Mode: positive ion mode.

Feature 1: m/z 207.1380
m=147.117;h=10000 = C11H15+ (C2H4O2 lost), m=207.138;h=4087 = C13H19O2+ (precursor), m=105.070;h=3208 = C8H9+, m=119.086;h=3066 = C9H11+ (C4H8O2 lost), m=189.127;h=3037 = C13H17O+ (H2O lost), m=145.101;h=2480, m=107.086;h=2142 = C8H11+, m=93.070;h=2134 = C7H9+, m=171.117;h=1969 = C13H15+ (2 H2O lost), m=133.101;h=1854 = C10H13+ (C3H6O2 lost), m=161.133;h=1630 = C12H17+ (CH2O2 lost), m=91.054;h=1461 = C7H7+, m=147.080;h=1324 = C10H11O+ (C3H8O lost), m=79.054;h=1256 = C6H7+
Annotation: The ion is C13H19O2+. Estimated probability 1.00. Observed at 7.3 min.

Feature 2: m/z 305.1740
m=173.096;h=10000 = C12H13O+, m=245.154;h=3464 = C16H21O2+ (C2H4O2 lost), m=305.174;h=2971 = C18H25O4+ (precursor), m=287.164;h=1873 = C18H23O3+ (H2O lost), m=201.127;h=1754 = C14H17O+, m=227.143;h=1218 = C16H19O+ (C2H6O3 lost), m=229.123;h=1021 = C15H17O2+ (C3H8O2 lost), m=259.169;h=795 = C17H23O2+ (CH2O2 lost), m=171.117;h=770 = C13H15+, m=247.132;h=759 = C15H19O3+ (C3H6O lost), m=191.107;h=749 = C12H15O2+, m=187.112;h=732 = C13H15O+, m=195.102;h=727 = C11H15O3+, m=199.112;h=678 = C14H15O+
Annotation: The ion is C18H25O4+. Estimated probability 1.00. Observed at 7.4 min.

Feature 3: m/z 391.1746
m=149.023;h=10000 = C8H5O3+, m=391.174;h=6162 = C21H27O7+ (precursor), m=313.143;h=1603 = C19H21O4+ (C2H6O3 lost), m=373.162;h=1312, m=327.158;h=967 = C20H23O4+ (CH2O2 + H2O lost), m=229.123;h=953 = C15H17O2+, m=295.132;h=949, m=359.149;h=948 = C20H23O6+ (CH4O lost), m=285.148;h=904 = C18H21O3+, m=355.191;h=900, m=225.127;h=894 = C16H17O+, m=267.138;h=861 = C18H19O2+, m=169.101;h=847 = C13H13+, m=331.154;h=840 = C19H23O5+ (C2H4O2 lost)
Annotation: Likely formula C21H26O7 ([M+H]+, ion C21H27O7+). Estimated probability 0.86. Observed at 7.4 min.
Structure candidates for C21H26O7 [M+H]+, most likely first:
0.49 Salvinorin B, COC(=O)C1CC(O)C(=O)C2C1(C)CCC1C(=O)OC(c3ccoc3)CC12C
0.05 C=C1CC23CC1(O)CCC2C12C=COC(O1)C(C)(C(=O)OC)C2C3C(=O)OC
0.05 C=C1CC23CC1(O)CCC2C12CCCC(C(=O)OC)(C(=O)O1)C2C3C(=O)OC
0.04 C=CC1(C)CCC2C(C)(C(=O)OC)CC=C3C=C(OC)OC(=O)C1C32OC=O
0.37 none of these

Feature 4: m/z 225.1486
m=109.065;h=10000 = C7H9O+, m=193.122;h=8730 = C12H17O2+ (CH4O lost), m=83.049;h=6450 = C5H7O+, m=141.091;h=5986 = C8H13O2+ (C5H8O lost), m=165.128;h=5664 = C11H17O+ (C2H4O2 lost), m=207.138;h=5151 = C13H19O2+ (H2O lost), m=97.065;h=4910 = C6H9O+, m=225.148;h=4658 = C13H21O3+ (precursor), m=81.070;h=4119 = C6H9+, m=147.117;h=2795 = C11H15+ (C2H6O3 lost), m=99.081;h=2668 = C6H11O+, m=123.117;h=2666 = C9H15+, m=123.080;h=2349 = C8H11O+, m=107.085;h=2262 = C8H11+
Annotation: Likely formula C13H20O3 ([M+H]+, ion C13H21O3+). Estimated probability 0.76. Observed at 7.4 min.

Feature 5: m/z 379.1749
m=379.174;h=10000 = C20H27O7+ (precursor), m=301.143;h=3318 = C18H21O4+ (C2H6O3 lost), m=319.154;h=3149 = C18H23O5+ (C2H4O2 lost), m=361.164;h=3083 = C20H25O6+ (H2O lost), m=273.149;h=2595 = C17H21O3+, m=241.123;h=2358 = C16H17O2+, m=227.107;h=2247 = C15H15O2+, m=283.133;h=2201 = C18H19O3+ (C2H8O4 lost), m=347.150;h=2103 = C19H23O6+ (CH4O lost), m=199.112;h=2089 = C14H15O+, m=315.159;h=2064 = C19H23O4+ (CH2O2 + H2O lost), m=287.128;h=2034 = C17H19O4+ (C3H8O3 lost), m=157.101;h=1985, m=171.117;h=1954 = C13H15+
Annotation: Likely formula C20H26O7 ([M+H]+, ion C20H27O7+). Estimated probability 0.89. Observed at 7.5 min.

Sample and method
Source given for the study: environmental samples
Acquired on: Q Exactive
Preparation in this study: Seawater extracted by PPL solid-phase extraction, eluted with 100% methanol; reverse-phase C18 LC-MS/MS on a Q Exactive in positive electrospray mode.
Material: seawater dissolved organic matter
Latitude and longitude as deposited: 34.85 N, 121.55 W
Extract: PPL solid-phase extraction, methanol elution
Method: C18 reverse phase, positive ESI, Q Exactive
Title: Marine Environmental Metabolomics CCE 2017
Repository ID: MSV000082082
